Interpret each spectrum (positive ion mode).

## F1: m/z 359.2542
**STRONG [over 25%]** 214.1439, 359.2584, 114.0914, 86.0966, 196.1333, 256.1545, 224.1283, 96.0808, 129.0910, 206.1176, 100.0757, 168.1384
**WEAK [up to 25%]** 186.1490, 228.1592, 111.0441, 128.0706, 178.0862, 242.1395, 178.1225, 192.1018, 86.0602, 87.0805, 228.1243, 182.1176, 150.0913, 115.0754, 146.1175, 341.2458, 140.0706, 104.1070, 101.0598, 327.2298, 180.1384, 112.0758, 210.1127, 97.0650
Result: No confident match or formula. Retention time: 5.0 min.

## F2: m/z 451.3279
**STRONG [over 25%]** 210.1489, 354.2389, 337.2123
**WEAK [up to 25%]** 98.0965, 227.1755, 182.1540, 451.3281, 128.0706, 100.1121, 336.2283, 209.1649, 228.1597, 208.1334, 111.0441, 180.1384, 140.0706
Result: The ion is C24H43N4O4+. Likely class: Lactams. Retention time: 5.4 min.
Fragment ions: 98.0965 C6H12N+; 100.1121 C6H14N+; 111.0441 C6H7O2+; 128.0706 C6H10NO2+; 140.0706 C7H10NO2+; 180.1384 C11H18NO+; 182.1540 C11H20NO+; 208.1334 C12H18NO2+; 209.1649 C12H21N2O+; 210.1489 C12H20NO2+; 227.1755 C12H23N2O2+; 228.1597 C12H22NO3+; 336.2283 C18H30N3O3+; 337.2123 C18H29N2O4+; 354.2389 C18H32N3O4+ loss of C6H11N; 451.3281 C24H43N4O4+ precursor

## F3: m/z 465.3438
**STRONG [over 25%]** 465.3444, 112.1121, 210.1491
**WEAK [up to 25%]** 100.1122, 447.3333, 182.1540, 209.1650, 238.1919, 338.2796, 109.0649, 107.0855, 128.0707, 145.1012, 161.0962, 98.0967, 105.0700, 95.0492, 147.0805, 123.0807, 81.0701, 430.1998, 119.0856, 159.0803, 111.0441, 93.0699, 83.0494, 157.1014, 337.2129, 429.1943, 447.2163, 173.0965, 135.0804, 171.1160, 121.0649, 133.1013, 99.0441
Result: Best ion formula, uncertain: C25H45N4O4+. Retention time: 5.5 min.
Fragment ions: 81.0701 C6H9+; 83.0494 C5H7O+; 93.0699 C7H9+; 95.0492 C6H7O+; 98.0967 C6H12N+; 99.0441 C5H7O2+; 100.1122 C6H14N+; 105.0700 C8H9+; 107.0855 C8H11+; 109.0649 C7H9O+; 111.0441 C6H7O2+; 112.1121 C7H14N+; 119.0856 C9H11+; 121.0649 C8H9O+; 123.0807 C8H11O+; 128.0707 C6H10NO2+; 133.1013 C10H13+; 135.0804 C9H11O+; 145.1012 C11H13+; 147.0805 C10H11O+; 157.1014 C12H13+; 159.0803 C11H11O+; 161.0962 C11H13O+; 171.1160 C13H15+; 173.0965 C12H13O+; 182.1540 C11H20NO+; 209.1650 C12H21N2O+; 210.1491 C12H20NO2+; 238.1919 C13H24N3O+; 337.2129 C18H29N2O4+; 338.2796 C19H36N3O2+; 447.3333 C25H43N4O3+ loss of H2O; 465.3444 C25H45N4O4+ precursor

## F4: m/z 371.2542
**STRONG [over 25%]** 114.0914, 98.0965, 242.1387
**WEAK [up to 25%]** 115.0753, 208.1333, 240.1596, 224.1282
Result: Likely formula C19H34N2O5 ([M+H]+, ion C19H35N2O5+). Likely class: Fatty Acyls. Retention time: 5.6 min.
Fragment ions: 98.0965 C6H12N+; 114.0914 C6H12NO+; 115.0753 C6H11O2+; 208.1333 C12H18NO2+; 224.1282 C12H18NO3+; 240.1596 C13H22NO3+; 242.1387 C12H20NO4+

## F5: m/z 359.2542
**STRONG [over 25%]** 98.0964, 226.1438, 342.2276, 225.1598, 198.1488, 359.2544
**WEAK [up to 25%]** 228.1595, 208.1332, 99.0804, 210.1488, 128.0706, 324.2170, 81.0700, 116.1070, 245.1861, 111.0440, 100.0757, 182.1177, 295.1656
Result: Likely formula C18H34N2O5 ([M+H]+, ion C18H35N2O5+). Retention time: 5.2 min.
Fragment ions: 81.0700 C6H9+; 98.0964 C6H12N+; 99.0804 C6H11O+; 100.0757 C5H10NO+; 111.0440 C6H7O2+; 116.1070 C6H14NO+; 128.0706 C6H10NO2+; 182.1177 C10H16NO2+; 198.1488 C11H20NO2+; 210.1488 C12H20NO2+; 225.1598 C12H21N2O2+; 226.1438 C12H20NO3+; 228.1595 C12H22NO3+; 245.1861 C12H25N2O3+; 324.2170 C18H30NO4+ loss of H2O + NH3; 342.2276 C18H32NO5+ loss of NH3; 359.2544 C18H35N2O5+ precursor

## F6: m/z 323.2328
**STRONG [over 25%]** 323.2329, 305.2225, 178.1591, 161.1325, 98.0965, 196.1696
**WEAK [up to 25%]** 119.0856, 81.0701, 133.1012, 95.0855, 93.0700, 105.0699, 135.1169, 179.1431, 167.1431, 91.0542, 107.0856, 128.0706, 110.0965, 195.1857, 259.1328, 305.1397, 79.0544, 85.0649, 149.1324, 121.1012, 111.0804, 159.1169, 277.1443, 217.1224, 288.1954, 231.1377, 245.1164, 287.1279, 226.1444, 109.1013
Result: The ion is C18H31N2O3+. Retention time: 5.4 min.
Fragment ions: 79.0544 C6H7+; 81.0701 C6H9+; 85.0649 C5H9O+; 91.0542 C7H7+; 93.0700 C7H9+; 95.0855 C7H11+; 98.0965 C6H12N+; 105.0699 C8H9+; 107.0856 C8H11+; 109.1013 C8H13+; 110.0965 C7H12N+; 111.0804 C7H11O+; 119.0856 C9H11+; 121.1012 C9H13+; 128.0706 C6H10NO2+; 133.1012 C10H13+; 135.1169 C10H15+; 149.1324 C11H17+; 159.1169 C12H15+; 161.1325 C12H17+; 167.1431 C11H19O+; 178.1591 C12H20N+; 179.1431 C12H19O+; 195.1857 C12H23N2+; 196.1696 C12H22NO+; 226.1444 C12H20NO3+ loss of C6H11N; 231.1377 C15H19O2+ loss of C3H12N2O; 288.1954 C18H26NO2+ loss of H2O + NH3; 305.2225 C18H29N2O2+ loss of H2O; 323.2329 C18H31N2O3+ precursor

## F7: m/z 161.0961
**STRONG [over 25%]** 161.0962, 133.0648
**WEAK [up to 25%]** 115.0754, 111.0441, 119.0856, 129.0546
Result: The ion is C11H13O+. Retention time: 5.7 min.
Fragment ions: 119.0856 C9H11+ loss of C2H2O; 133.0648 C9H9O+ loss of C2H4; 161.0962 C11H13O+ precursor

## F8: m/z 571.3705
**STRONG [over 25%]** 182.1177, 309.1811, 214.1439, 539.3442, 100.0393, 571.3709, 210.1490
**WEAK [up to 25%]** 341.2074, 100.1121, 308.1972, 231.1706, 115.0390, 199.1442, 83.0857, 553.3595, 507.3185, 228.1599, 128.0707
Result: Likely formula C28H50N4O8 ([M+H]+, ion C28H51N4O8+). Likely class: Fatty Acyls. Retention time: 5.7 min.
Possible structures for C28H50N4O8 [M+H]+ (probability): 0.15 COC(=O)CCC(=O)NCCCCCCNC(=O)CCCCC(=O)NCCCCCCNC(=O)CCC(=O)OC (in silico); 0.85 none of these
Fragment ions: 83.0857 C6H11+; 100.0393 C4H6NO2+; 100.1121 C6H14N+; 115.0390 C5H7O3+; 128.0707 C6H10NO2+; 182.1177 C10H16NO2+; 199.1442 C10H19N2O2+; 210.1490 C12H20NO2+; 214.1439 C11H20NO3+; 228.1599 C12H22NO3+; 231.1706 C11H23N2O3+; 308.1972 C16H26N3O3+; 309.1811 C16H25N2O4+; 341.2074 C17H29N2O5+; 507.3185 C26H43N4O6+ loss of C2H8O2; 539.3442 C27H47N4O7+ loss of CH4O; 553.3595 C28H49N4O7+ loss of H2O; 571.3709 C28H51N4O8+ precursor

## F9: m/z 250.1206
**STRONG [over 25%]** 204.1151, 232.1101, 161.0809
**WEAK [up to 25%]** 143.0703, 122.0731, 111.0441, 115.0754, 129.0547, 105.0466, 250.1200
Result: Likely formula C11H20ClNO3 ([M+H]+, ion C11H21ClNO3+). Likely class: Fatty Acyls. Retention time: 5.7 min.
Possible structures for C11H20ClNO3 [M+H]+ (probability): 0.21 O=C(O)CCCCC(=O)NCCCCCCl (in silico); 0.79 none of these
Fragment ions: 105.0466 C5H10Cl+; 111.0441 C6H7O2+; 115.0754 C6H11O2+; 122.0731 C5H13ClN+; 129.0547 C6H9O3+; 143.0703 C7H11O3+; 204.1151 C10H19ClNO+ loss of CH2O2; 232.1101 C11H19ClNO2+ loss of H2O; 250.1200 C11H21ClNO3+ precursor

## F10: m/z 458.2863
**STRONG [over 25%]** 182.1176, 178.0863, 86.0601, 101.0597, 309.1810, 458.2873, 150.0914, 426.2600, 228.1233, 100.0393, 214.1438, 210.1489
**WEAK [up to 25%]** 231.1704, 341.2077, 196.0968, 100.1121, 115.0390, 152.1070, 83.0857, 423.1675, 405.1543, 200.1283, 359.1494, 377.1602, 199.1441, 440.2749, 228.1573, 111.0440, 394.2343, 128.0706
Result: Likely formula C22H39N3O7 ([M+H]+, ion C22H40N3O7+). Retention time: 5.2 min.
Fragment ions: 83.0857 C6H11+; 86.0601 C4H8NO+; 100.0393 C4H6NO2+; 100.1121 C6H14N+; 101.0597 C5H9O2+; 111.0440 C6H7O2+; 115.0390 C5H7O3+; 128.0706 C6H10NO2+; 150.0914 C9H12NO+; 152.1070 C9H14NO+; 178.0863 C10H12NO2+; 182.1176 C10H16NO2+; 196.0968 C10H14NO3+; 199.1441 C10H19N2O2+; 200.1283 C10H18NO3+; 210.1489 C12H20NO2+; 214.1438 C11H20NO3+; 228.1233 C11H18NO4+; 231.1704 C11H23N2O3+; 309.1810 C16H25N2O4+; 341.2077 C17H29N2O5+; 394.2343 C20H32N3O5+ loss of C2H8O2; 426.2600 C21H36N3O6+ loss of CH4O; 440.2749 C22H38N3O6+ loss of H2O; 458.2873 C22H40N3O7+ precursor

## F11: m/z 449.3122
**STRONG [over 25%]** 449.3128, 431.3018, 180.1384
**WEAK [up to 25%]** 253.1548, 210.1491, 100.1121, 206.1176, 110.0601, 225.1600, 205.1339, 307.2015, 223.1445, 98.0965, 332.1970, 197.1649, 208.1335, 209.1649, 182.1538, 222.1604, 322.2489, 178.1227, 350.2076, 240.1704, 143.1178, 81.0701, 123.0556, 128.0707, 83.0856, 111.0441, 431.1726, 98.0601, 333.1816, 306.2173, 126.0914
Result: The ion is C24H41N4O4+. Retention time: 5.5 min.
Fragment ions: 81.0701 C6H9+; 83.0856 C6H11+; 98.0601 C5H8NO+; 98.0965 C6H12N+; 100.1121 C6H14N+; 110.0601 C6H8NO+; 111.0441 C6H7O2+; 123.0556 C6H7N2O+; 126.0914 C7H12NO+; 128.0707 C6H10NO2+; 143.1178 C7H15N2O+; 178.1227 C11H16NO+; 180.1384 C11H18NO+; 182.1538 C11H20NO+; 197.1649 C11H21N2O+; 205.1339 C12H17N2O+; 206.1176 C12H16NO2+; 208.1335 C12H18NO2+; 209.1649 C12H21N2O+; 210.1491 C12H20NO2+; 222.1604 C12H20N3O+; 223.1445 C12H19N2O2+; 225.1600 C12H21N2O2+; 240.1704 C12H22N3O2+; 253.1548 C13H21N2O3+; 306.2173 C17H28N3O2+; 307.2015 C17H27N2O3+; 322.2489 C18H32N3O2+; 332.1970 C18H26N3O3+; 333.1816 C18H25N2O4+; 350.2076 C18H28N3O4+ loss of C6H13N; 431.3018 C24H39N4O3+ loss of H2O; 449.3128 C24H41N4O4+ precursor

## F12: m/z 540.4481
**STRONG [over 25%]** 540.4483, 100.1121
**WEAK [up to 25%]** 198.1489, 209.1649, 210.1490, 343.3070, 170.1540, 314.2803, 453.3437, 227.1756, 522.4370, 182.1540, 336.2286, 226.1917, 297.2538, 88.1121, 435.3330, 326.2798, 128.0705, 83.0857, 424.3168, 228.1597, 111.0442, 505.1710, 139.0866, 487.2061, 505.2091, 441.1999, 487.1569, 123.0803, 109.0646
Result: Likely formula C29H57N5O4 ([M+H]+, ion C29H58N5O4+). Retention time: 5.4 min.
Fragment ions: 83.0857 C6H11+; 88.1121 C5H14N+; 100.1121 C6H14N+; 109.0646 C7H9O+; 111.0442 C6H7O2+; 123.0803 C8H11O+; 128.0705 C6H10NO2+; 139.0866 C7H11N2O+; 170.1540 C10H20NO+; 182.1540 C11H20NO+; 198.1489 C11H20NO2+; 209.1649 C12H21N2O+; 210.1490 C12H20NO2+; 226.1917 C12H24N3O+; 227.1756 C12H23N2O2+; 228.1597 C12H22NO3+; 297.2538 C17H33N2O2+; 314.2803 C17H36N3O2+; 326.2798 C18H36N3O2+; 343.3070 C18H39N4O2+; 424.3168 C23H42N3O4+; 453.3437 C24H45N4O4+ loss of C5H13N; 522.4370 C29H56N5O3+ loss of H2O; 540.4483 C29H58N5O4+ precursor

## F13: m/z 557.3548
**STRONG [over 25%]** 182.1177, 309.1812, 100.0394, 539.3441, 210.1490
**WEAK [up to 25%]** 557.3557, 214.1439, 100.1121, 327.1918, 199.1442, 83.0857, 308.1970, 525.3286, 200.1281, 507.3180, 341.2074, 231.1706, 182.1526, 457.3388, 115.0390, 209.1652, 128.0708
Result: Likely formula C27H48N4O8 ([M+H]+, ion C27H49N4O8+). Likely class: Fatty Acyls. Retention time: 5.2 min.
Possible structures for C27H48N4O8 [M+H]+ (probability): 0.10 COC(=O)CCC(=O)NCCCCCCNC(=O)CCCCC(=O)NCCCCCCNC(=O)CCC(=O)O (in silico); 0.90 none of these
Fragment ions: 83.0857 C6H11+; 100.0394 C4H6NO2+; 100.1121 C6H14N+; 115.0390 C5H7O3+; 128.0708 C6H10NO2+; 182.1177 C10H16NO2+; 199.1442 C10H19N2O2+; 200.1281 C10H18NO3+; 209.1652 C12H21N2O+; 210.1490 C12H20NO2+; 214.1439 C11H20NO3+; 231.1706 C11H23N2O3+; 308.1970 C16H26N3O3+; 309.1812 C16H25N2O4+; 327.1918 C16H27N2O5+; 341.2074 C17H29N2O5+; 457.3388 C23H45N4O5+; 507.3180 C26H43N4O6+ loss of CH6O2; 525.3286 C26H45N4O7+ loss of CH4O; 539.3441 C27H47N4O7+ loss of H2O; 557.3557 C27H49N4O8+ precursor

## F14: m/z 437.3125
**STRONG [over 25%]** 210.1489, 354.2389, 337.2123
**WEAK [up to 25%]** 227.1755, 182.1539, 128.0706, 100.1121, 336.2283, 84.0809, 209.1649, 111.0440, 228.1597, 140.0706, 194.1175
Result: The ion is C23H41N4O4+. Retention time: 5.7 min.
Fragment ions: 84.0809 C5H10N+; 100.1121 C6H14N+; 111.0440 C6H7O2+; 128.0706 C6H10NO2+; 140.0706 C7H10NO2+; 182.1539 C11H20NO+; 194.1175 C11H16NO2+; 209.1649 C12H21N2O+; 210.1489 C12H20NO2+; 227.1755 C12H23N2O2+; 228.1597 C12H22NO3+; 336.2283 C18H30N3O3+; 337.2123 C18H29N2O4+; 354.2389 C18H32N3O4+ loss of C5H9N

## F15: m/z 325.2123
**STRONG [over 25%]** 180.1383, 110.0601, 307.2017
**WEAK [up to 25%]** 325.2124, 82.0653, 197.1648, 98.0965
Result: The ion is C17H29N2O4+. Retention time: 5.4 min.
Fragment ions: 82.0653 C5H8N+; 98.0965 C6H12N+; 110.0601 C6H8NO+; 180.1383 C11H18NO+; 197.1648 C11H21N2O+; 307.2017 C17H27N2O3+ loss of H2O; 325.2124 C17H29N2O4+ precursor

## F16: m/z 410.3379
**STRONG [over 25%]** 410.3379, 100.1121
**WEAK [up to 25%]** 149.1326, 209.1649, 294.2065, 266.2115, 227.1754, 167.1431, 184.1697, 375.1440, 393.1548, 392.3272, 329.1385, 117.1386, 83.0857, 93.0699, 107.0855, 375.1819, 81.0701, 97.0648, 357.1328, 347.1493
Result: Best ion formula, uncertain: C23H44N3O3+. Retention time: 5.6 min.
Fragment ions: 81.0701 C6H9+; 83.0857 C6H11+; 93.0699 C7H9+; 97.0648 C6H9O+; 100.1121 C6H14N+; 107.0855 C8H11+; 117.1386 C6H17N2+; 149.1326 C11H17+; 167.1431 C11H19O+; 184.1697 C11H22NO+; 209.1649 C12H21N2O+; 227.1754 C12H23N2O2+; 266.2115 C16H28NO2+; 294.2065 C17H28NO3+; 392.3272 C23H42N3O2+ loss of H2O; 410.3379 C23H44N3O3+ precursor

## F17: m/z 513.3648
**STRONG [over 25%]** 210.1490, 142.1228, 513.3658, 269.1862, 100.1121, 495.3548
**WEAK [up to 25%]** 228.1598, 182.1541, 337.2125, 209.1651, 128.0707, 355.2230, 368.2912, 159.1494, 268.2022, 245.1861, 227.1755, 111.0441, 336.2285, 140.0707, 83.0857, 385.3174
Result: Likely formula C26H48N4O6 ([M+H]+, ion C26H49N4O6+). Likely class: Fatty Acyls. Retention time: 5.0 min.
Fragment ions: 83.0857 C6H11+; 100.1121 C6H14N+; 111.0441 C6H7O2+; 128.0707 C6H10NO2+; 140.0707 C7H10NO2+; 142.1228 C8H16NO+; 159.1494 C8H19N2O+; 182.1541 C11H20NO+; 209.1651 C12H21N2O+; 210.1490 C12H20NO2+; 227.1755 C12H23N2O2+; 228.1598 C12H22NO3+; 245.1861 C12H25N2O3+; 268.2022 C14H26N3O2+; 269.1862 C14H25N2O3+; 336.2285 C18H30N3O3+; 337.2125 C18H29N2O4+; 355.2230 C18H31N2O5+; 368.2912 C20H38N3O3+; 385.3174 C20H41N4O3+; 495.3548 C26H47N4O5+ loss of H2O; 513.3658 C26H49N4O6+ precursor

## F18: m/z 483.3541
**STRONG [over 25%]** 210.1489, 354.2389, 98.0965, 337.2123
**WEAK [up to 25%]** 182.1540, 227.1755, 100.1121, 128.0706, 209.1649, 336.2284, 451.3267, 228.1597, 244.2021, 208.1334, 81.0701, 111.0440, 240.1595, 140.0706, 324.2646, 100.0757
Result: Likely formula C25H46N4O5 ([M+H]+, ion C25H47N4O5+). Retention time: 5.4 min.
Fragment ions: 81.0701 C6H9+; 98.0965 C6H12N+; 100.0757 C5H10NO+; 100.1121 C6H14N+; 111.0440 C6H7O2+; 128.0706 C6H10NO2+; 140.0706 C7H10NO2+; 182.1540 C11H20NO+; 208.1334 C12H18NO2+; 209.1649 C12H21N2O+; 210.1489 C12H20NO2+; 227.1755 C12H23N2O2+; 228.1597 C12H22NO3+; 240.1595 C13H22NO3+; 244.2021 C12H26N3O2+; 324.2646 C18H34N3O2+; 336.2284 C18H30N3O3+; 337.2123 C18H29N2O4+; 354.2389 C18H32N3O4+

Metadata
Source given for the study: environmental samples
Instrument: Q Exactive
Preparation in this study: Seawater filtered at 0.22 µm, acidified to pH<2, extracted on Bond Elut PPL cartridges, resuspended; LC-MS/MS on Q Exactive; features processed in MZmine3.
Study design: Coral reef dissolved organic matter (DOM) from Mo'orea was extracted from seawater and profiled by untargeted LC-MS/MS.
Material: seawater DOM (PPL extract)
Setting: coral reef, Mo'orea
Method: Q Exactive LC-MS/MS, PPL extract
Dataset: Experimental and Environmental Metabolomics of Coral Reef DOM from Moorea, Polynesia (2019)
